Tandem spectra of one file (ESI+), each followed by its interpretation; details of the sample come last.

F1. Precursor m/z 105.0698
105.070:100[precursor] 79.054:25[C6H7+ (loss of C2H2)] 103.054:18 53.039:6[C4H5+ (loss of C4H4)] 58.066:5 97.007:4 95.049:4 60.081:1 60.045:1 64.927:1 59.069:1 78.997:1
Call: Composition C8H9+; not identified further. RT = 0.7 min

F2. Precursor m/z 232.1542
86.096:100[C5H12N+ (loss of C6H10O4)] 172.133:88[C9H18NO2+ (loss of C2H4O2)] 232.155:88[precursor] 85.028:83[C4H5O2+ (loss of C7H17NO2)] 84.960:26 72.081:24[C4H10N+ (loss of C7H12O4)] 214.180:23 186.149:15[C10H20NO2+ (loss of CH2O2)] 84.081:13[C5H10N+ (loss of C6H12O4)] 101.060:13[C5H9O2+ (loss of C6H13NO2)] 74.060:11[C3H8NO+ (loss of C8H14O3)] 173.082:11[C8H13O4+ (loss of C3H9N)] 204.934:10 154.123:10[C9H16NO+ (loss of C2H6O3)] 69.070:10[C5H9+ (loss of C6H13NO4)] 214.144:9[C11H20NO3+ (loss of H2O)] 168.139:9[C10H18NO+ (loss of CH2O2 + H2O)] 215.183:9 176.939:7 158.927:7 97.029:7[C5H5O2+ (loss of C6H17NO2)] 136.076:7[C8H10NO+ (loss of C3H12O3)] 70.065:6[C4H8N+ (loss of C7H14O4)] 110.060:6[C6H8NO+ (loss of C5H14O3)] 50.912:5
Call: Composition C11H22NO4+; not identified further. RT = 0.7 min

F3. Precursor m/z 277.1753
118.086:100[C5H12NO2+ (loss of C7H13NO3)] 100.076:77[C5H10NO+ (loss of C7H15NO4)] 277.176:26[precursor] 259.165:8[C12H23N2O4+ (loss of H2O)] 88.076:8[C4H10NO+ (loss of C8H15NO4)] 82.065:5[C5H8N+ (loss of C7H17NO5)] 119.090:3 72.081:3 70.065:2 84.081:2 128.070:2 231.171:2 86.097:2 72.045:1 55.055:1
Call: Ion C12H25N2O5+, likely [M+H]+ of C12H24N2O5; structure open. RT = 0.7 min

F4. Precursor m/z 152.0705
152.071:100[precursor] 124.075:83[C7H10NO+ (loss of CO)] 125.060:41[C7H9O2+ (loss of HCN)] 111.968:34 137.083:26 107.049:13[C7H7O+ (loss of CH3NO)] 70.942:13 134.060:11[C8H8NO+ (loss of H2O)] 96.081:11[C6H10N+ (loss of C2O2)] 110.060:10[C6H8NO+ (loss of C2H2O)] 129.979:10 105.070:10 81.070:9[C6H9+ (loss of C2HNO2)] 67.055:9[C5H7+ (loss of C3H3NO2)] 91.054:8[C7H7+ (loss of CH3NO2)] 123.045:7[C7H7O2+ (loss of CH3N)] 109.064:7[C7H9O+ (loss of HNCO)] 111.044:7[C6H7O2+ (loss of C2H3N)] 129.098:6 79.054:6[C6H7+ (loss of C2H3NO2)] 123.081:6 83.049:6[C5H7O+ (loss of C3H3NO)] 86.034:5
Call: Composition C8H10NO2+; not identified further. RT = 0.8 min

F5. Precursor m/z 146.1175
86.096:100[C5H12N+ (loss of C2H4O2)] 128.951:80 118.065:31 84.081:28[C5H10N+ (loss of C2H6O2)] 100.112:23[C6H14N+ (loss of CH2O2)] 146.117:19[precursor] 55.935:15 88.968:15 122.019:12 130.086:11[C6H12NO2+ (loss of CH4)] 72.081:7[C4H10N+ (loss of C3H6O2)] 119.049:7 124.015:7 70.958:7 123.965:5 119.086:5 91.054:5 87.044:5[C4H7O2+ (loss of C3H9N)] 125.960:3 72.937:3 90.948:3 105.070:3 117.057:3 128.050:3 100.928:3
Call: Composition C7H16NO2+; not identified further. Likely class: Carboxylic acids and derivatives. RT = 0.9 min

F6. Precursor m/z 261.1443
86.096:100[C5H12N+ (loss of C6H9NO5)] 132.102:49[C6H14NO2+ (loss of C5H7NO3)] 84.044:30[C4H6NO+ (loss of C7H15NO4)] 198.113:15[C10H16NO3+ (loss of CH5NO2)] 130.050:13[C5H8NO3+ (loss of C6H13NO2)] 244.118:7[C11H18NO5+ (loss of NH3)] 253.164:4 84.081:4 120.838:3 70.065:3 64.086:3
Call: Level 2: gamma-Glutamylleucine | C11H20N2O5 | [M+H]+ | CC(C)CC(NC(=O)CCC(N)C(=O)O)C(=O)O No standard was run, so an isomer is possible. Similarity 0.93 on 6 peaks. RT = 0.9 min

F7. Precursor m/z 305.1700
100.076:100[C5H10NO+] 146.081:66[C6H12NO3+ (loss of C7H13NO3)] 259.167:26 84.081:10[C5H10N+] 86.097:7[C5H12N+] 82.065:6[C5H8N+] 116.071:6[C5H10NO2+ (loss of C8H15NO4)] 132.102:5[C6H14NO2+ (loss of C7H11NO4)] 164.830:5 157.822:5 241.158:5 180.787:5 282.233:5 207.038:4 95.896:4 58.066:4
Call: Ion C13H25N2O6+, likely [M+H]+ of C13H24N2O6; structure open. RT = 1.0 min.
Structure candidates for C13H24N2O6 [M+H]+, most likely first: CCC(C)C(NC(=O)C(NC(C)C(=O)O)C(C)O)C(=O)O (in silico): 5%; CCC(C)C(NC(=O)C(C)NC(C(=O)O)C(C)O)C(=O)O (in silico): 5%; not listed: 90%

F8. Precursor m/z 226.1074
226.107:100[precursor] 126.055:67[C6H8NO2+ (loss of C5H8O2)] 101.060:32[C5H9O2+ (loss of C6H7NO2)] 55.055:18[C4H7+ (loss of C7H9NO4)] 83.049:10[C5H7O+ (loss of C6H9NO3)] 207.112:4 59.050:4[C3H7O+ (loss of C8H9NO3)] 84.081:1 180.066:1 203.938:1 161.107:1 208.098:1 129.122:1 166.086:1 75.048:1 79.094:1
Call: Ion C11H16NO4+, likely [M+H]+ of C11H15NO4; structure open. RT = 1.0 min.
Structure candidates for C11H15NO4 [M+H]+, most likely first: 5-(3-hydroxy-2-methyl-4-oxo-1-pyridinyl)pentanoic acid, Cc1c(O)c(=O)ccn1CCCCC(=O)O: 17%; Cc1cc(O)cc(=O)n1CCCCC(=O)O (in silico): 6%; not listed: 77%

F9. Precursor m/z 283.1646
283.165:100[precursor] 183.113:23[C9H15N2O2+ (loss of C5H8O2)] 83.060:14[C4H7N2+] 101.060:7[C5H9O2+ (loss of C9H14N2O2)] 55.055:4[C4H7+] 166.049:1 84.081:1 70.065:1 140.071:1 184.116:1 237.124:1 265.155:1
Call: Tentative composition C14H23N2O4+. RT = 1.0 min.
Structure candidates for C14H23N2O4 [M]+, most likely first: Cc1n(CCCCC(=O)O)cc[n+]1CCCCC(=O)O (in silico): 16%; not listed: 84%

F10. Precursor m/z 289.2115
84.081:100[C5H10N+] 130.086:62[C6H12NO2+ (loss of C8H17NO2)] 289.211:54[precursor] 229.191:35[C12H25N2O2+ (loss of C2H4O2)] 118.050:7[C4H8NO3+ (loss of C10H21NO)] 175.882:5 111.044:5[C6H7O2+ (loss of C8H22N2O2)] 144.845:5 210.753:5 131.070:4[C6H11O3+ (loss of C8H18N2O)] 84.960:4
Call: Ion C14H29N2O4+, likely [M+H]+ of C14H28N2O4; structure open. RT = 1.1 min

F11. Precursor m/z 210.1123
210.112:100[precursor] 96.044:83[C5H6NO+ (loss of C6H10O2)] 69.070:11[C5H9+ (loss of C6H7NO3)] 110.060:3[C6H8NO+ (loss of C5H8O2)] 164.107:3 92.889:3 84.959:3
Call: Tentative composition C11H16NO3+. RT = 1.2 min.
Structure candidates for C11H15NO3 [M+H]+, most likely first: 6-(4-oxo-1-pyridinyl)hexanoic acid, O=C(O)CCCCCn1ccc(=O)cc1: 11%; 6-pyridin-3-yloxyhexanoic acid, O=C(O)CCCCCOc1cccnc1: 5%; not listed: 84%

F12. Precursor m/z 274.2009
274.201:100[precursor] 256.191:38[C14H26NO3+ (loss of H2O)] 232.929:22 238.180:22[C14H24NO2+ (loss of 2 H2O)] 220.170:6[C14H22NO+ (loss of 3 H2O)] 107.075:6 256.166:6 222.032:6 79.995:5 85.982:5 54.002:5
Call: Composition C14H28NO4+; not identified further. RT = 1.2 min

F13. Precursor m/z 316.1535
316.154:100[precursor] 216.102:32[C13H14NO2+ (loss of C5H8O2)] 84.081:20[C5H10N+] 285.137:11[C17H19NO3+•] 128.070:9[C6H10NO2+ (loss of C12H12O2)] 70.065:8[C4H8N+] 55.055:6[C4H7+] 180.196:5 116.071:5[C5H10NO2+] 87.110:5 67.961:4
Call: Composition C18H22NO4+; not identified further. RT = 1.3 min

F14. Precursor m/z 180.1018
120.081:100[C8H10N+ (loss of C2H4O2)] 108.044:25[C6H6NO+ (loss of C4H8O)] 134.060:16[C8H8NO+ (loss of C2H6O)] 180.102:14[precursor] 152.070:7[C8H10NO2+ (loss of C2H4)] 174.985:6 136.112:5[C9H14N+ (loss of CO2)] 139.039:5 162.054:3 57.035:3
Call: Ion C10H14NO2+, likely [M+H]+ of C10H13NO2; structure open. RT = 1.3 min.
Structure candidates for C10H13NO2 [M+H]+, most likely first: N-[4-(2-hydroxyethyl)phenyl]acetamide, CC(=O)Nc1ccc(CCO)cc1: 6%; Methyl l-phenylalaninate, COC(=O)C(N)Cc1ccccc1: 4%; not listed: 90%

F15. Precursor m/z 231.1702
86.096:100[C5H12N+ (loss of C6H11NO3)] 118.086:53[C5H12NO2+ (loss of C6H11NO)] 231.171:46[precursor] 214.145:33[C11H20NO3+ (loss of NH3)] 100.076:26[C5H10NO+ (loss of C6H13NO2)] 196.134:13[C11H18NO2+ (loss of H2O + NH3)] 192.911:8 101.060:7[C5H9O2+ (loss of C6H14N2O)] 208.956:7 97.854:6
Call: Ion C11H23N2O3+, likely [M+H]+ of C11H22N2O3; structure open. RT = 1.4 min

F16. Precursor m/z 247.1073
156.081:100[C11H10N+ (loss of C2H5NO3)] 230.081:37[C13H12NO3+ (loss of NH3)] 174.091:30[C11H12NO+ (loss of C2H3NO2)] 175.074:13 188.071:12[C11H10NO2+ (loss of C2H5NO)] 202.086:11[C12H12NO2+ (loss of CH3NO)] 160.075:10[C10H10NO+ (loss of C3H5NO2)] 144.081:10[C10H10N+ (loss of C3H5NO3)] 168.080:9[C12H10N+ (loss of CH5NO3)] 170.061:8[C11H8NO+ (loss of C2H7NO2)] 229.098:8 130.065:8[C9H8N+ (loss of C4H7NO3)] 174.148:8
Call: Ion C13H15N2O3+, likely [M+H]+ of C13H14N2O3; structure open. RT = 1.4 min.
Structure candidates for C13H14N2O3 [M+H]+, most likely first: O=C(O)C1Cc2c([nH]c3ccccc23)C(CO)N1: 36%; N-Acetyltryptophan, CC(=O)NC(Cc1c[nH]c2ccccc12)C(=O)O: 4%; not listed: 60%

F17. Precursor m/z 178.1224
178.122:100[precursor] 119.049:45[C8H7O+ (loss of C3H9N)] 58.066:21[C3H8N+ (loss of C8H8O)] 88.021:21 91.054:10[C7H7+ (loss of C4H9NO)] 134.059:9[C8H8NO+ (loss of C3H8)] 150.055:8 142.051:5
Call: Composition C11H16NO+; not identified further. RT = 1.6 min.
Structure candidates for C11H16NO [M]+, most likely first: trimethyl(phenacyl)azanium, C[N+](C)(C)CC(=O)c1ccccc1: 52%; not listed: 48%

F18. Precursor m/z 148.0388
92.049:100[C6H6N+ (loss of C2O2)] 148.039:90[precursor] 130.029:53 130.966:32 125.961:26 107.950:25 110.060:22 89.940:17 138.055:17 97.008:13 65.039:11[C5H5+ (loss of C3HNO2)] 121.028:9[C7H5O2+ (loss of HCN)] 71.930:8 84.081:8 84.044:4 56.965:3 130.008:3 88.952:3 128.951:3 120.044:3 91.054:2 105.070:2 130.086:2 90.947:2 72.937:2 123.160:2 93.053:2 53.895:1
Call: Composition C8H6NO2+; not identified further. RT = 1.7 min.
Structure candidates for C8H7NO3 [M+H-H2O]+, most likely first: Formylanthranilic acid, O=CNc1ccccc1C(=O)O: 24%; Isatinic acid, Nc1ccccc1C(=O)C(=O)O: 3%; not listed: 73%

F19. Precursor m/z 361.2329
361.233:100[precursor] 84.081:74[C5H10N+] 301.212:63[C15H29N2O4+ (loss of C2H4O2)] 130.086:54[C6H12NO2+] 172.134:19[C9H18NO2+ (loss of C8H15NO4)] 256.192:5 232.155:5 282.029:5 312.706:4 240.198:4 281.996:4
Call: Ion C17H33N2O6+, likely [M+H]+ of C17H32N2O6; structure open. RT = 1.7 min

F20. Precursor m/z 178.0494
178.050:100[precursor] 160.039:51[C9H6NO2+ (loss of H2O)] 119.049:48[C8H7O+ (loss of CHNO2)] 132.044:45[C8H6NO+ (loss of CH2O2)] 58.066:24 104.050:10[C7H6N+ (loss of C2H2O3)] 91.054:9[C7H7+ (loss of C2HNO3)] 136.040:8[C7H6NO2+ (loss of C2H2O)] 164.803:6 88.022:6 60.072:5
Call: Composition C9H8NO3+; not identified further. RT = 1.7 min

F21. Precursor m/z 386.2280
386.228:100[precursor] 110.071:41[C5H8N3+] 340.223:25[C17H30N3O4+ (loss of CH2O2)] 156.077:17[C6H10N3O2+] 95.060:7[C5H7N2+] 112.087:5[C5H10N3+] 83.060:3[C4H7N2+] 342.239:3[C17H32N3O4+ (loss of CO2)] 341.225:2 113.071:1 93.045:1[C5H5N2+] 111.074:1 97.064:1 325.211:1
Call: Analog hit: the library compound | CCCCCC(C)NC(Cc1cnc[nH]1)C(=O)O | [M+H]+ | delta +132.0423 | +C5H8O4. So [M+H]+ of C18H31N3O6. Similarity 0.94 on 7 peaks. RT = 1.7 min

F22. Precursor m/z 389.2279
84.081:100[C5H10N+] 128.070:76[C6H10NO2+] 130.086:53[C6H12NO2+] 203.103:43[C8H15N2O4+ (loss of C10H18O3)] 389.228:42[precursor] 98.096:27[C6H12N+] 147.113:15[C6H15N2O2+] 142.086:14[C7H12NO2+] 186.076:6[C8H12NO4+] 320.653:6 70.964:5 61.911:5
Call: Ion C18H33N2O7+, likely [M+H]+ of C18H32N2O7; structure open. RT = 1.8 min

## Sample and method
Source: Mus musculus
MS platform: Q Exactive
This injection: extract: methanol-water (1:1); sleep: ad libitum; method: C18 reverse phase, positive mode, Q Exactive; treatment: MV; material: stool; time: surgery; latitude and longitude as deposited: 42.06 N, 87.67 W; strain: C57BL/6N
Title: ONR Primary - Stool
